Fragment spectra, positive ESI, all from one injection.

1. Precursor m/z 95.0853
# ≤ 4 %
53.039 [C4H5+], 64.925, 65.039 [C5H5+], 80.062
# 4–15 %
55.054 [C4H7+], 93.070
# > 50 %
67.054 [C5H7+], 95.085 [C7H11+ (precursor)]
Interpretation: Ion formula C7H11+; adduct and structure open. Estimated probability 1.00. Observed at 15.9 min.

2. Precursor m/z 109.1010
# ≤ 4 %
53.039, 55.054, 69.033, 69.070, 95.049, 107.049, 107.085
# 4–15 %
79.054 [C6H7+], 91.054, 94.041
# 15–50 %
81.070 [C6H9+]
# > 50 %
67.054 [C5H7+], 109.101 [C8H13+ (precursor)]
Interpretation: Ion formula C8H13+; adduct and structure open. Estimated probability 1.00. Observed at 15.8 min.

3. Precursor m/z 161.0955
# ≤ 4 %
67.054 [C5H7+], 91.054 [C7H7+], 114.948, 117.070 [C9H9+], 130.826, 132.958, 143.085 [C11H11+], 146.072, 146.974
# 4–15 %
101.060, 105.070 [C8H9+], 119.085 [C9H11+], 129.054, 133.101 [C10H13+]
# 15–50 %
133.065 [C9H9O+]
# > 50 %
161.096 [C11H13O+ (precursor)]
Interpretation: Ion formula C11H13O+; adduct and structure open. Estimated probability 0.99. Observed at 15.9 min.

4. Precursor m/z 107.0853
# ≤ 4 %
65.039 [C5H5+], 93.037, 95.049
# 15–50 %
79.054 [C6H7+], 105.070
# > 50 %
91.054 [C7H7+], 107.085 [C8H11+ (precursor)]
Interpretation: Ion formula C8H11+; adduct and structure open. Estimated probability 1.00. Observed at 15.9 min.
Ranked candidates for C8H12O [M+H-H2O]+: 2,5-dimethylcyclohexa-2,4-dien-1-ol, CC1=CC=C(C)C(O)C1 0.07 | 1,5-dimethylcyclohexa-2,4-dien-1-ol, CC1=CC=CC(C)(O)C1 0.06 | 1,4-dimethylcyclohexa-2,4-dien-1-ol, CC1=CCC(C)(O)C=C1 0.05 | other 0.82

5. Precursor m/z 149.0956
# ≤ 4 %
55.018 [C3H3O+], 65.066, 71.101, 79.054 [C6H7+], 102.970, 105.070 [C8H9+]
# 4–15 %
91.054 [C7H7+], 107.049 [C7H7O+], 109.065 [C7H9O+], 121.028, 131.049, 131.085 [C10H11+]
# 15–50 %
84.960, 93.070 [C7H9+], 107.085 [C8H11+], 121.065 [C8H9O+], 121.101 [C9H13+]
# > 50 %
149.096 [C10H13O+ (precursor)]
Interpretation: Ion formula C10H13O+; adduct and structure open. Estimated probability 1.00. Observed at 15.8 min.

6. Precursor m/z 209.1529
# 4–15 %
69.033 [C4H5O+], 71.049 [C4H7O+], 81.070 [C6H9+], 99.044 [C5H7O2+], 111.080 [C7H11O+], 119.085 [C9H11+], 121.065 [C8H9O+], 123.080 [C8H11O+], 123.117 [C9H15+], 125.096 [C8H13O+], 131.085 [C10H11+], 133.101 [C10H13+], 135.080 [C9H11O+], 135.117 [C10H15+], 147.117 [C11H15+], 153.091 [C9H13O2+], 163.148 [C12H19+], 167.143 [C11H19O+], 181.101
# 15–50 %
59.049 [C3H7O+], 89.060, 93.070 [C7H9+], 95.085 [C7H11+], 103.075 [C5H11O2+], 107.085 [C8H11+], 109.101 [C8H13+], 121.101 [C9H13+], 149.096 [C10H13O+], 149.132 [C11H17+], 151.111 [C10H15O+], 163.111 [C11H15O+], 167.106 [C10H15O2+], 173.132 [C13H17+], 191.106, 191.143 [C13H19O+]
# > 50 %
209.153 [C13H21O2+ (precursor)]
Interpretation: The ion is best explained as C13H21O2+. Observed at 15.7 min.

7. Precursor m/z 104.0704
# ≤ 4 %
62.060, 78.046, 86.096
# 4–15 %
57.034 [C3H5O+], 60.081 [C3H10N+], 74.060 [C3H8NO+], 76.076 [C3H10NO+], 90.060
# 15–50 %
58.065 [C3H8N+], 72.044 [C3H6NO+], 86.060 [C4H8NO+], 104.070 [C4H10NO2+ (precursor)]
# > 50 %
56.050 [C3H6N+]
Interpretation: Ion formula C4H10NO2+; adduct and structure open. Estimated probability 1.00. Observed at 15.8 min.

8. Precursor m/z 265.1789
# 4–15 %
59.049, 95.085 [C7H11+], 119.085 [C9H11+], 133.101 [C10H13+], 135.117 [C10H15+], 147.117 [C11H15+], 149.096 [C10H13O+], 159.116 [C12H15+], 161.096 [C11H13O+], 161.132 [C12H17+], 163.111 [C11H15O+], 171.116 [C13H15+], 173.096, 175.112 [C12H15O+], 177.090 [C11H13O2+], 177.127 [C12H17O+], 177.164, 191.107 [C12H15O2+], 191.142 [C13H19O+], 201.127 [C14H17O+], 201.164, 223.075, 247.132
# 15–50 %
107.085 [C8H11+], 121.101 [C9H13+], 135.080 [C9H11O+], 145.101 [C11H13+], 187.148, 189.127 [C13H17O+], 203.143 [C14H19O+], 205.122 [C13H17O2+], 219.174 [C15H23O+], 229.158 [C16H21O+]
# > 50 %
205.158 [C14H21O+], 247.169 [C16H23O2+], 265.179 [C16H25O3+ (precursor)]
Interpretation: Level 3: related to the [M+H]+ ion of 4-hydroxy-2,6,9,9-tetramethylcycloundeca-2,6,10-trien-1-one, CC1=CCC(C)(C)C=CC(=O)C(C)=CC(O)C1, with +CH2O (+30.0106 Da). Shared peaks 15, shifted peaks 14. Ion C16H25O3+, neutral C16H24O3. The scaffold is a hypothesis. Observed at 15.9 min.

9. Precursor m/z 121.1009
# ≤ 4 %
55.018, 56.965, 58.943, 76.953, 92.948, 93.956, 106.077
# 4–15 %
53.039 [C4H5+], 75.945, 79.054 [C6H7+], 91.940, 105.044, 118.964, 119.085
# 15–50 %
91.054 [C7H7+], 95.049, 103.054, 104.948, 105.070 [C8H9+], 106.964
# > 50 %
93.070 [C7H9+], 121.101 [C9H13+ (precursor)]
Interpretation: Ion formula C9H13+; adduct and structure open. Estimated probability 1.00. Observed at 15.9 min.
Ranked candidates for C9H14O [M+H-H2O]+: 2-methylocta-3,5,7-trien-2-ol, C=CC=CC=CC(C)(C)O 0.06 | nona-3,5,7-trien-2-ol, CC=CC=CC=CC(C)O 0.06 | 2,6-dimethylhept-5-en-3-yn-2-ol, CC(C)=CC#CC(C)(C)O 0.04 | other 0.84

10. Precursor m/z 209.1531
# 4–15 %
81.070 [C6H9+], 83.085 [C6H11+], 93.070 [C7H9+], 109.065 [C7H9O+], 119.085 [C9H11+], 125.096 [C8H13O+], 131.086 [C10H11+], 133.086, 135.080 [C9H11O+], 135.117 [C10H15+], 137.096 [C9H13O+], 147.116 [C11H15+], 153.090 [C9H13O2+], 167.106 [C10H15O2+], 177.054, 181.100
# 15–50 %
59.049 [C3H7O+], 71.049 [C4H7O+], 89.060, 95.085 [C7H11+], 103.075 [C5H11O2+], 107.086 [C8H11+], 109.101 [C8H13+], 121.065 [C8H9O+], 121.101 [C9H13+], 123.080 [C8H11O+], 133.101 [C10H13+], 149.096 [C10H13O+], 149.132 [C11H17+], 151.112 [C10H15O+], 163.112 [C11H15O+], 163.148 [C12H19+], 173.132 [C13H17+], 191.106
# > 50 %
191.143 [C13H19O+], 209.153 [C13H21O2+ (precursor)]
Interpretation: C13H21O2+; most likely C13H20O2 as [M+H]+. No structure assigned. Estimated probability 0.96. Observed at 15.9 min.
Ranked candidates for C13H20O2 [M+H]+: CC(=O)C=CC12OC1(C)CCCC2(C)C 0.17 | hydroxy-beta-ionone, CC(=O)C=CC1=C(C)CC(O)CC1(C)C 0.04 | other 0.79

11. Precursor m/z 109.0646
# ≤ 4 %
53.039, 69.070, 95.049, 107.049, 107.085
# 4–15 %
55.054 [C4H7+], 79.054 [C6H7+], 91.054 [C7H7+], 94.041 [C6H6O+•]
# 15–50 %
81.070 [C6H9+]
# > 50 %
67.054 [C5H7+], 109.065 [C7H9O+ (precursor)]
Interpretation: Ion formula C7H9O+; adduct and structure open. Estimated probability 1.00. Observed at 15.7 min.

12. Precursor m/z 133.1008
# ≤ 4 %
88.021, 89.060, 104.963, 112.888, 118.967
# 4–15 %
91.054 [C7H7+], 105.003, 119.019, 131.085
# 15–50 %
105.070 [C8H9+]
# > 50 %
133.101 [C10H13+ (precursor)]
Interpretation: Ion formula C10H13+; adduct and structure open. Estimated probability 1.00. Observed at 15.8 min.

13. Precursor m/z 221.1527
# 4–15 %
69.070 [C5H9+], 81.070 [C6H9+], 83.049 [C5H7O+], 93.070 [C7H9+], 95.085 [C7H11+], 105.070 [C8H9+], 107.085 [C8H11+], 109.101 [C8H13+], 111.080 [C7H11O+], 119.085 [C9H11+], 121.101 [C9H13+], 123.080 [C8H11O+], 133.101 [C10H13+], 135.080 [C9H11O+], 135.117 [C10H15+], 137.071, 137.096 [C9H13O+], 145.101 [C11H13+], 147.080 [C10H11O+], 147.116 [C11H15+], 159.116 [C12H15+], 163.111 [C11H15O+], 165.054, 175.111 [C12H15O+], 179.106 [C11H15O2+], 179.143 [C12H19O+], 189.090, 193.122 [C12H17O2+]
# 15–50 %
161.096 [C11H13O+], 161.132 [C12H17+], 165.091 [C10H13O2+], 175.148 [C13H19+], 185.133 [C14H17+], 203.106, 203.143 [C14H19O+]
# > 50 %
221.153 [C14H21O2+ (precursor)]
Interpretation: Ion formula C14H21O2+; adduct and structure open. Estimated probability 1.00. Observed at 15.7 min.

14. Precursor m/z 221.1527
# 4–15 %
81.070 [C6H9+], 90.977, 93.070 [C7H9+], 95.085 [C7H11+], 105.070 [C8H9+], 107.085 [C8H11+], 109.065 [C7H9O+], 109.101 [C8H13+], 111.080 [C7H11O+], 119.085 [C9H11+], 121.101 [C9H13+], 123.080 [C8H11O+], 133.064 [C9H9O+], 135.080 [C9H11O+], 135.117 [C10H15+], 137.060 [C8H9O2+], 137.096 [C9H13O+], 143.085 [C11H11+], 145.101 [C11H13+], 147.080 [C10H11O+], 147.116 [C11H15+], 159.117 [C12H15+], 165.091 [C10H13O2+], 175.111 [C12H15O+], 179.106 [C11H15O2+], 179.142 [C12H19O+], 185.132 [C14H17+], 193.158 [C13H21O+], 203.106
# 15–50 %
133.101 [C10H13+], 161.096 [C11H13O+], 161.132 [C12H17+], 163.111 [C11H15O+], 175.148 [C13H19+], 203.143 [C14H19O+]
# > 50 %
221.153 [C14H21O2+ (precursor)]
Interpretation: Ion formula C14H21O2+; adduct and structure open. Estimated probability 1.00. Observed at 15.9 min.

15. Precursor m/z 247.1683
# ≤ 4 %
83.085 [C6H11+], 95.085 [C7H11+], 121.101 [C9H13+], 127.075 [C7H11O2+], 147.080 [C10H11O+], 163.111 [C11H15O+], 175.111 [C12H15O+], 177.091 [C11H13O2+], 211.148 [C16H19+], 219.174 [C15H23O+]
# 4–15 %
59.049 [C3H7O+], 119.085 [C9H11+], 133.101 [C10H13+], 135.080 [C9H11O+], 145.101 [C11H13+], 147.117 [C11H15+], 159.116 [C12H15+], 161.096 [C11H13O+], 171.116 [C13H15+], 173.132 [C13H17+], 185.132 [C14H17+], 187.112 [C13H15O+], 191.106 [C12H15O2+], 201.127 [C14H17O+], 201.163 [C15H21+], 203.142 [C14H19O+], 204.149, 204.160, 205.122 [C13H17O2+], 229.122
# 15–50 %
173.096 [C12H13O+], 187.148 [C14H19+], 189.127 [C13H17O+], 229.158 [C16H21O+]
# > 50 %
205.158 [C14H21O+], 247.168 [C16H23O2+ (precursor)]
Interpretation: Ion formula C16H23O2+; adduct and structure open. Estimated probability 0.99. Observed at 15.8 min.

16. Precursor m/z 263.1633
# 4–15 %
107.085 [C8H11+], 119.085 [C9H11+], 121.101 [C9H13+], 123.080 [C8H11O+], 131.049 [C9H7O+], 133.101 [C10H13+], 147.080 [C10H11O+], 147.116 [C11H15+], 157.101 [C12H13+], 161.096 [C11H13O+], 161.132 [C12H17+], 171.117 [C13H15+], 173.096 [C12H13O+], 173.132 [C13H17+], 175.075 [C11H11O2+], 175.111 [C12H15O+], 175.148 [C13H19+], 187.112 [C13H15O+], 189.127 [C13H17O+], 199.111 [C14H15O+], 199.148 [C15H19+], 205.122 [C13H17O2+], 217.122 [C14H17O2+], 219.065, 221.153 [C14H21O2+], 227.143 [C16H19O+], 231.137 [C15H19O2+], 245.189
# 15–50 %
185.132 [C14H17+], 203.106 [C13H15O2+], 203.143 [C14H19O+], 217.158 [C15H21O+], 231.047, 245.117
# > 50 %
245.153 [C16H21O2+], 263.163 [C16H23O3+ (precursor)]
Interpretation: Ion formula C16H23O3+; adduct and structure open. Estimated probability 1.00. Observed at 15.9 min.

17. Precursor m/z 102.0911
# ≤ 4 %
56.050 [C3H6N+], 85.028
# 4–15 %
72.081 [C4H10N+], 74.060 [C3H8NO+]
# 15–50 %
58.065 [C3H8N+], 74.096 [C4H12N+]
# > 50 %
102.091 [C5H12NO+ (precursor)]
Interpretation: Ion formula C5H12NO+; adduct and structure open. Estimated probability 1.00. Observed at 15.8 min.

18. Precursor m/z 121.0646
# ≤ 4 %
55.018, 57.935, 58.943, 59.049, 75.945, 77.038, 87.983, 90.956, 91.940, 92.948, 93.956, 118.964, 119.085
# 4–15 %
53.039 [C4H5+], 79.054 [C6H7+], 104.948, 105.045, 105.070, 106.964
# 15–50 %
91.054 [C7H7+], 93.070 [C7H9+], 95.049 [C6H7O+], 103.054 [C8H7+]
# > 50 %
121.065 [C8H9O+ (precursor)]
Interpretation: Ion formula C8H9O+; adduct and structure open. Estimated probability 1.00. Observed at 15.9 min.

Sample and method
Acquired on: Q Exactive HF
Material: river surface water
Extract: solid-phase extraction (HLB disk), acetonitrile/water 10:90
Method: LC-HRMS Q Exactive HF, positive mode
Setting: river, Luxembourg monitoring
Project: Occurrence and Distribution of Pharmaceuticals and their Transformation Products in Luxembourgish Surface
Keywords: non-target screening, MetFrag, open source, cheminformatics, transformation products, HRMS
